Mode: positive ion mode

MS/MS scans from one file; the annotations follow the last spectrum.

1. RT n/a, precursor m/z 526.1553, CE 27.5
85.0291; 2 | 97.0288; 68 "C5H5O2+" | 106.0291; 5 "C6H4NO+" | 124.0394; 13 "C6H6NO2+" | 127.0390; 100 "C6H7O3+" | 220.0603; 15 "C11H10NO4+" | 238.0707; 5 "C11H12NO5+" | 289.0912; 5 "C12H17O8+" | 400.1238; 4
2. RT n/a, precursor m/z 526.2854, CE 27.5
55.0550; 9 "C4H7+" | 57.0342; 15 "C3H5O+" | 67.0550; 12 "C5H7+" | 69.0342; 42 "C4H5O+" | 69.0705; 10 "C5H9+" | 79.0547; 7 "C6H7+" | 81.0704; 36 "C6H9+" | 83.0861; 11 "C6H11+" | 85.0290; 27 "C4H5O2+" | 87.0446; 20 "C4H7O2+" | 91.0546; 8 | 93.0703; 9 "C7H9+" | 95.0859; 50 "C7H11+" | 97.0288; 35 "C5H5O2+" | 97.0653; 9 | 97.1014; 6 | 105.0701; 13 "C8H9+" | 115.0393; 36 "C5H7O3+" | 119.0856; 22 "C9H11+" | 121.1010; 7 "C9H13+" | 133.0496; 30 "C5H9O4+" | 133.1010; 13 "C10H13+" | 135.1167; 12 "C10H15+" | 137.1322; 13 "C10H17+" | 161.1324; 69 "C12H17+" | 179.1429; 100 "C12H19O+" | 197.1534; 71 "C12H21O2+" | 215.1639; 31 "C12H23O3+"
3. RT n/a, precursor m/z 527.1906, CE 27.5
67.0549; 10 "C5H7+" | 79.0548; 12 "C6H7+" | 81.0704; 13 "C6H9+" | 91.0548; 10 "C7H7+" | 93.0703; 7 "C7H9+" | 105.0700; 7 "C8H9+" | 149.0230; 7 "C8H5O3+" | 153.0180; 44 "C7H5O4+" | 205.0489; 7 "C11H9O4+" | 216.0415; 10 "C12H8O4+•" | 228.0412; 7 | 231.0282; 13 "C12H7O5+" | 244.0361; 7 | 255.0285; 11 | 259.0600; 22 "C14H11O5+" | 273.0391; 12 "C14H9O6+" | 284.0322; 9 | 285.0386; 7 "C15H9O6+" | 287.0543; 29 "C15H11O6+" | 301.0341; 41 "C15H9O7+" | 302.0416; 8 | 315.0491; 23 "C16H11O7+" | 316.0574; 13 "C16H12O7+•" | 317.0648; 19 "C16H13O7+" | 353.0649; 13 "C19H13O7+" | 491.1690; 100 "C28H27O8+ (loss of 2 H2O)" | 509.1799; 96 "C28H29O9+ (loss of H2O)" | 527.1908; 44 "C28H31O10+ precursor"
4. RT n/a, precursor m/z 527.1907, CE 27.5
67.0550; 9 "C5H7+" | 79.0548; 9 "C6H7+" | 81.0341; 5 "C5H5O+" | 81.0704; 9 "C6H9+" | 91.0547; 7 "C7H7+" | 93.0704; 6 "C7H9+" | 105.0703; 5 "C8H9+" | 153.0180; 21 "C7H5O4+" | 216.0416; 7 | 231.0285; 5 "C12H7O5+" | 244.0371; 5 | 255.0291; 8 | 259.0601; 12 "C14H11O5+" | 273.0388; 5 "C14H9O6+" | 284.0309; 7 | 287.0545; 19 "C15H11O6+" | 301.0343; 16 "C15H9O7+" | 302.0419; 9 | 315.0499; 11 "C16H11O7+" | 316.0568; 5 | 317.0651; 15 "C16H13O7+" | 327.0494; 5 "C17H11O7+" | 380.1976; 7 | 445.2010; 5 | 481.1842; 8 "C27H29O8+ (loss of CH2O2)" | 491.1662; 14 | 509.1799; 100 "C28H29O9+ (loss of H2O)" | 527.1902; 36 "C28H31O10+ precursor"
5. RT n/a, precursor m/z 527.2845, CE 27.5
57.0343; 40 "C3H5O+" | 61.0292; 29 "C2H5O2+" | 67.0549; 63 "C5H7+" | 69.0343; 20 "C4H5O+" | 73.0290; 16 "C3H5O2+" | 79.0548; 38 "C6H7+" | 81.0340; 19 "C5H5O+" | 81.0704; 31 "C6H9+" | 85.0290; 32 "C4H5O2+" | 85.0653; 27 "C5H9O+" | 91.0547; 27 "C7H7+" | 93.0704; 29 "C7H9+" | 95.0496; 88 "C6H7O+" | 95.0859; 18 "C7H11+" | 97.0288; 29 "C5H5O2+" | 97.0651; 17 "C6H9O+" | 105.0702; 24 "C8H9+" | 107.0857; 19 "C8H11+" | 109.0651; 73 "C7H9O+" | 113.0599; 71 "C6H9O2+" | 119.0856; 15 "C9H11+" | 131.0854; 19 "C10H11+" | 135.0804; 47 "C9H11O+" | 147.0438; 25 "C9H7O2+" | 217.1585; 21 "C15H21O+" | 273.1844; 57 "C18H25O2+" | 291.1951; 100 "C18H27O3+" | 365.2319; 20 "C21H33O5+"
6. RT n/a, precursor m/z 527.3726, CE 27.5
55.0550; 14 "C4H7+" | 67.0550; 29 "C5H7+" | 69.0706; 12 "C5H9+" | 79.0548; 20 "C6H7+" | 81.0705; 26 "C6H9+" | 91.0547; 19 "C7H7+" | 93.0703; 21 "C7H9+" | 95.0860; 17 "C7H11+" | 105.0701; 18 "C8H9+" | 107.0858; 11 "C8H11+" | 109.1015; 9 "C8H13+" | 117.0701; 11 "C9H9+" | 119.0856; 15 "C9H11+" | 121.1013; 9 "C9H13+" | 129.0699; 12 "C10H9+" | 131.0855; 20 "C10H11+" | 133.1010; 9 "C10H13+" | 143.0855; 17 "C11H11+" | 145.1011; 16 "C11H13+" | 155.0852; 10 "C12H11+" | 157.1012; 15 "C12H13+" | 159.1166; 13 "C12H15+" | 169.1011; 12 "C13H13+" | 171.1168; 11 "C13H15+" | 183.1167; 11 "C14H15+" | 435.3258; 19 "C30H43O2+ (loss of C3H8O3)" | 509.3626; 10 "C33H49O4+ (loss of H2O)" | 527.3727; 100 "C33H51O5+ precursor"
7. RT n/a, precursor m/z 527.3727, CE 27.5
55.0550; 17 "C4H7+" | 67.0550; 29 "C5H7+" | 69.0706; 9 "C5H9+" | 79.0548; 24 "C6H7+" | 81.0341; 16 "C5H5O+" | 81.0705; 27 "C6H9+" | 83.0862; 9 "C6H11+" | 91.0547; 21 "C7H7+" | 93.0704; 22 "C7H9+" | 95.0860; 14 "C7H11+" | 97.1016; 8 "C7H13+" | 105.0701; 18 "C8H9+" | 107.0859; 12 "C8H11+" | 109.1014; 10 "C8H13+" | 119.0857; 13 "C9H11+" | 121.1013; 8 "C9H13+" | 129.0700; 9 "C10H9+" | 131.0855; 14 "C10H11+" | 133.1010; 9 "C10H13+" | 143.0856; 9 "C11H11+" | 145.1010; 13 "C11H13+" | 157.1009; 9 "C12H13+" | 159.1167; 10 "C12H15+" | 171.1165; 8 "C13H15+" | 193.1221; 10 "C12H17O2+" | 435.3258; 12 "C30H43O2+ (loss of C3H8O3)" | 453.3352; 10 "C30H45O3+ (loss of C3H6O2)" | 527.3725; 100 "C33H51O5+ precursor"
8. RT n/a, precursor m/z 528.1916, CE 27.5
53.0393; 6 "C4H5+" | 55.0186; 7 "C3H3O+" | 57.0342; 7 "C3H5O+" | 61.0292; 8 "C2H5O2+" | 69.0342; 42 "C4H5O+" | 70.0658; 6 | 71.0497; 6 "C4H7O+" | 73.0290; 8 "C3H5O2+" | 81.0340; 26 "C5H5O+" | 85.0289; 100 "C4H5O2+" | 87.0081; 48 "C3H3O3+" | 87.0446; 6 "C4H7O2+" | 97.0287; 50 "C5H5O2+" | 99.0444; 13 "C5H7O2+" | 105.0185; 86 "C3H5O4+" | 109.0286; 34 "C6H5O2+" | 115.0392; 5 "C5H7O3+" | 127.0389; 95 "C6H7O3+" | 129.0183; 4 | 131.0700; 7 "C6H11O3+" | 137.0592; 6 "C8H9O2+" | 145.0493; 43 "C6H9O4+" | 150.0761; 5 "C5H12NO4+" | 159.0287; 15 "C6H7O5+" | 213.0389; 9 "C9H9O6+" | 231.0496; 49 "C9H11O7+" | 249.0601; 21 "C9H13O8+" | 361.1112; 3
9. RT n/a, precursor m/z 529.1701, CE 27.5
91.0546; 5 "C7H7+" | 102.0467; 5 | 103.0547; 4 | 105.0702; 3 | 130.0414; 3 | 131.0493; 3 | 145.0282; 3 | 147.0438; 5 "C9H7O2+" | 149.0601; 2 | 161.0595; 4 "C10H9O2+" | 162.0676; 5 | 177.0544; 8 "C10H9O3+" | 213.0545; 3 | 219.0291; 3 | 298.0471; 4 | 305.0792; 2 | 309.0739; 2 | 313.0696; 8 "C17H13O6+" | 323.0901; 9 | 325.0702; 3 | 334.0833; 2 | 337.0698; 7 "C19H13O6+" | 337.1069; 5 "C20H17O5+" | 349.1067; 4 | 352.0938; 9 | 367.1171; 100 "C21H19O6+" | 451.1376; 3 | 497.1436; 22 "C26H25O10+ (loss of CH4O)"
10. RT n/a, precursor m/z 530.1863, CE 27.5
97.0288; 100 "C5H5O2+" | 106.0291; 6 "C6H4NO+" | 124.0394; 11 "C6H6NO2+" | 131.0703; 2 | 220.0602; 25 "C11H10NO4+" | 238.0707; 6 "C11H12NO5+" | 400.1235; 9 "C17H22NO10+"
11. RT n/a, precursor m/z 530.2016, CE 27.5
165.0182; 5 "C8H5O4+" | 178.0628; 2 | 253.0489; 5 "C15H9O4+" | 281.0442; 9 "C16H9O5+" | 295.0605; 2 | 296.0674; 4 | 309.0390; 4 "C17H9O6+" | 311.0912; 3 | 313.0695; 3 | 324.0622; 8 | 327.0496; 7 "C17H11O7+" | 328.0571; 4 | 339.0850; 2 | 341.0650; 22 "C18H13O7+" | 343.0810; 2 | 356.0885; 20 "C19H16O7+•" | 371.1120; 100 "C20H19O7+" | 454.1869; 2
12. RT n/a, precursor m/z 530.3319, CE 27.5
55.0550; 18 "C4H7+" | 57.0343; 15 "C3H5O+" | 67.0550; 33 "C5H7+" | 79.0548; 28 "C6H7+" | 81.0341; 73 "C5H5O+" | 81.0704; 36 "C6H9+" | 83.0497; 21 "C5H7O+" | 83.0861; 26 "C6H11+" | 85.0289; 29 "C4H5O2+" | 91.0547; 46 "C7H7+" | 93.0704; 22 "C7H9+" | 95.0495; 28 "C6H7O+" | 95.0859; 16 "C7H11+" | 105.0701; 27 "C8H9+" | 111.0808; 16 "C7H11O+" | 119.0856; 25 "C9H11+" | 121.1015; 12 "C9H13+" | 129.0698; 13 "C10H9+" | 131.0856; 14 "C10H11+" | 133.1010; 17 "C10H13+" | 147.1166; 16 "C11H15+" | 157.1009; 20 "C12H13+" | 175.1114; 23 "C12H15O+" | 193.1223; 69 "C12H17O2+" | 211.1326; 100 "C12H19O3+" | 267.1587; 25 "C15H23O4+" | 285.1691; 79 "C15H25O5+" | 495.2947; 24 "C27H43O8+ (loss of H2O + NH3)"

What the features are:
1 (526.1553): Ion formula probably C23H28NO13+.
2 (526.2854): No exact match. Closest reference: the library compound, CC1CCC2(O1)C(C)(C)CC(OC1OC(COC3OCC(O)(CO)C3O)C(O)C(O)C1O)CC2(C)O ([M+NH4]+ 540.3015), shifted by -14.0157 (-CH2). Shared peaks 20, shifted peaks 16. Likely C23H40O12, observed as [M+NH4]+. Most simply one CH2 fewer (demethylated form or lower homolog), position undetermined. The link is tentative.
3 (527.1906): Composition C28H31O10+; not identified further.
4 (527.1907): Composition C28H31O10+; not identified further.
5 (527.2845): Composition C27H43O10+; not identified further.
6 (527.3726): Composition C33H51O5+; not identified further.
7 (527.3727): Composition C33H51O5+; not identified further.
8 (528.1916): C20H34NO15+; most likely C20H30O15 as [M+NH4]+. No structure assigned.
9 (529.1701): Composition C27H29O11+; not identified further.
10 (530.1863): Composition C23H32NO13+; not identified further.
11 (530.2016): Ion formula probably C27H32NO10+.
12 (530.3319): C27H48NO9+; most likely C27H44O9 as [M+NH4]+. No structure assigned.
